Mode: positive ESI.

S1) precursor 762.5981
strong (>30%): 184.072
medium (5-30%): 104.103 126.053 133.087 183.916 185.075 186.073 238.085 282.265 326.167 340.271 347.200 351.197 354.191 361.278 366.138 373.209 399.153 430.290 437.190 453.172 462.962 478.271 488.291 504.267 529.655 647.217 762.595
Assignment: Fragments are those of a phosphatidylcholine. Mass fits PC 34:0, C42H84NO8P, as [M+H]+. Eluted at 5.1 min.

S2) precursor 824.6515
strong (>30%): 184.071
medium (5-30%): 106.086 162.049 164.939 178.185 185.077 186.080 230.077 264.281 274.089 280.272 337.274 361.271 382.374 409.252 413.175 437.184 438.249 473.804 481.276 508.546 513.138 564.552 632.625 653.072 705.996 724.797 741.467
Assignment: [M+H]+ of PC O-40:4, C48H90NO7P (rule-based lipid annotation). Eluted at 5.4 min.

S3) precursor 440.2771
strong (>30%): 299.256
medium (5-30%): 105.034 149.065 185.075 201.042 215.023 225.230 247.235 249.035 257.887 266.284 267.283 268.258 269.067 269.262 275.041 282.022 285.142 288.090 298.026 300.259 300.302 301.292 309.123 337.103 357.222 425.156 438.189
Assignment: [M+H]+ of LPE 15:0, C20H42NO7P (rule-based lipid annotation). Eluted at 6.2 min.

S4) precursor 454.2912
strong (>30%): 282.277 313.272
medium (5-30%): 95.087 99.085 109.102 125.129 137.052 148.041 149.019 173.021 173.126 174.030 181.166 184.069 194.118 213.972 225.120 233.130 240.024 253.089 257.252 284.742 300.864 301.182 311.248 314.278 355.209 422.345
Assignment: Ion formula C21H45NO7P+; adduct and structure open. Eluted at 6.5 min.

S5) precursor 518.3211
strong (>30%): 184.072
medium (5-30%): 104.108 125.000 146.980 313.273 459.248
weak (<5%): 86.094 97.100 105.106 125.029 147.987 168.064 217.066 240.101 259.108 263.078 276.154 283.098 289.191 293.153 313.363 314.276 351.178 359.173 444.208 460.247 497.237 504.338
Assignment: Ion formula C24H50NNaO7P+; adduct and structure open. Eluted at 6.6 min.

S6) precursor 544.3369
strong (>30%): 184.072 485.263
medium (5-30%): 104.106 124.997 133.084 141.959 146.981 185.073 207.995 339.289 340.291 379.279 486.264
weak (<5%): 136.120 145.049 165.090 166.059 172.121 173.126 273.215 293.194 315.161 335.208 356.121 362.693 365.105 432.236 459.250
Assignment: Ion formula C26H52NNaO7P+; adduct and structure open. Eluted at 6.6 min.

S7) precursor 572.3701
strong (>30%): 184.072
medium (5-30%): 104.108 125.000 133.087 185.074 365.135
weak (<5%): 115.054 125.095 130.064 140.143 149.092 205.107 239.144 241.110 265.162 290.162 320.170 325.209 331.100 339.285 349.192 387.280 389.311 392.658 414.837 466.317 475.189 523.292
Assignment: Level 3: LPC 22:4 | C30H54NO7P | [M+H]+. Eluted at 6.8 min.

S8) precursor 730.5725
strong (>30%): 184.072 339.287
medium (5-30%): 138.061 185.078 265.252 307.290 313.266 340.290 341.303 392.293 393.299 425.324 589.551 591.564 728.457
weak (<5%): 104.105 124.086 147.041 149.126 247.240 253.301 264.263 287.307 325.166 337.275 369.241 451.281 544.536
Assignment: Ion formula C41H81NO7P+; adduct and structure open. Eluted at 7.1 min.

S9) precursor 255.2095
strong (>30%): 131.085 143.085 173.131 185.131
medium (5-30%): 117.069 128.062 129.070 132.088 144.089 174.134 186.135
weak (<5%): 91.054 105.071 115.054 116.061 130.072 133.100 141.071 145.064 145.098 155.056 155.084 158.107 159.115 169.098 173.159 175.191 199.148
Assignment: Ion formula C19H27+; adduct and structure open. Eluted at 7.3 min.
Structure candidates, most likely first: 18-Norabieta-8,11,13-trien-4-ol, CC(C)c1ccc2c(c1)CCC1C(C)(O)CCCC21C as [M+H-H2O]+, p=0.31 | CC1=CCCC2(C)c3ccc(C(C)C)cc3CCC12 as [M+H]+ (in silico), p=0.06 | CC1=CCC2(C)c3ccc(C(C)C)cc3CCC2C1 as [M+H]+, p=0.04 | none of these, p=0.59

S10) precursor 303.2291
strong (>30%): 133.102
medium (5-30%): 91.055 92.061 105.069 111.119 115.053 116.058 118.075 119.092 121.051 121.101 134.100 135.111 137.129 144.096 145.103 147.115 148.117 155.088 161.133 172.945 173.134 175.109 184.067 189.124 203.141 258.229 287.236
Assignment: Ion formula C20H31O2+; adduct and structure open. Eluted at 7.6 min.

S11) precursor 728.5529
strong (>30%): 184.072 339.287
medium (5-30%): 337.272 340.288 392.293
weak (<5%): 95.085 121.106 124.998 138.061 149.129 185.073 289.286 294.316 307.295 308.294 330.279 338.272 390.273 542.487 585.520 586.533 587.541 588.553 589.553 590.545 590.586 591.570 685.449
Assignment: Ion formula C41H79NO7P+; adduct and structure open. Eluted at 8.5 min.

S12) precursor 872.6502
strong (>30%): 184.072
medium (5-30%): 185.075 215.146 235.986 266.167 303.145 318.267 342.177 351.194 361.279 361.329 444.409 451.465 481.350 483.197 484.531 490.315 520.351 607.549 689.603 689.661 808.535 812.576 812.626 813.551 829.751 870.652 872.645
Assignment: Level 3: PC O-44:8 | C52H90NO7P | [M+H]+. Eluted at 8.6 min.

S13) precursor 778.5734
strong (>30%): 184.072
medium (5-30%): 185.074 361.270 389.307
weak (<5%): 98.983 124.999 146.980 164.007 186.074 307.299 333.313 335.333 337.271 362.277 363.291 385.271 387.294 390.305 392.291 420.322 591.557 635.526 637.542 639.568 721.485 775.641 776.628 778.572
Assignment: Ion C45H81NO7P+, likely [M+H]+ of C45H80NO7P; structure open. Eluted at 8.8 min.

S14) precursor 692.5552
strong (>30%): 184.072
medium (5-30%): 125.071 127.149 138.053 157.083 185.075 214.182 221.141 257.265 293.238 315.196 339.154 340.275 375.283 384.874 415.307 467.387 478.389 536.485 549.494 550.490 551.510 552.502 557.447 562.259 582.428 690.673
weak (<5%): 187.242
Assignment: Lipid: PC O-30:0 (C38H78NO7P, [M+H]+). Sum composition; the individual chains are not resolved. Eluted at 8.9 min.

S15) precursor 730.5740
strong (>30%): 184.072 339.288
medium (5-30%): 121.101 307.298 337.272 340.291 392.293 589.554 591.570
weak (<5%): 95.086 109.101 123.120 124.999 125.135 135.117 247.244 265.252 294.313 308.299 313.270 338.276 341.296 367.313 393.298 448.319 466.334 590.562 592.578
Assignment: Ion formula C41H81NO7P+; adduct and structure open. Eluted at 10.1 min.

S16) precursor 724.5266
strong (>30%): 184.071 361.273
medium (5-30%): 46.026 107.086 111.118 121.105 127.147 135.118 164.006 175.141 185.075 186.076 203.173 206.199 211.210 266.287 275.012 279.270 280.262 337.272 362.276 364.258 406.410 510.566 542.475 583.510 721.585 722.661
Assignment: Best ion formula, uncertain: C41H75NO7P+. Eluted at 11.0 min.

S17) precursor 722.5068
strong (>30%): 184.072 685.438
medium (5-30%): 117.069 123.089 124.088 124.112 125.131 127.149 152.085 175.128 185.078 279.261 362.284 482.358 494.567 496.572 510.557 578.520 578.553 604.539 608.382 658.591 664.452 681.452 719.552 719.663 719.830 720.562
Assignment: Best ion formula, uncertain: C41H73NO7P+. Eluted at 11.6 min.

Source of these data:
Organism: Homo sapiens
MS platform: maXis
Study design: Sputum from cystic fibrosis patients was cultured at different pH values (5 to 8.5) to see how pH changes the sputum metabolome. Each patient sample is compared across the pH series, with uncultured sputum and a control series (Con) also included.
Sample: dose: pH 6.5; clinical group: cystic fibrosis; treatment: culture in medium at set pH; material: cystic fibrosis sputum
Title: WinCF pH Experiment Dec 2015
Tags: Cystic Fibrosis
